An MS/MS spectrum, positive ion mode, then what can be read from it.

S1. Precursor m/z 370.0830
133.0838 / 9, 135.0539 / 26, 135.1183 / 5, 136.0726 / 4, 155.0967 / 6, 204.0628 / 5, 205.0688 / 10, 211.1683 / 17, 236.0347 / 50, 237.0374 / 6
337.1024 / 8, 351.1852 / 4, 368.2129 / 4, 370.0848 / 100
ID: Ion formula C16H15F3N3O2S+; adduct and structure open. Confidence 0.97. It comes off at 180 s.
Annotated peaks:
  370.0848 C16H15F3N3O2S+ precursor
  337.1024 C16H14F3N3O2+•
  155.0967 C8H12FN2+

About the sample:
Sample origin: Homo sapiens
Mass spectrometer: maXis
This injection: material: feces
Study: Danone fermentation study
Repository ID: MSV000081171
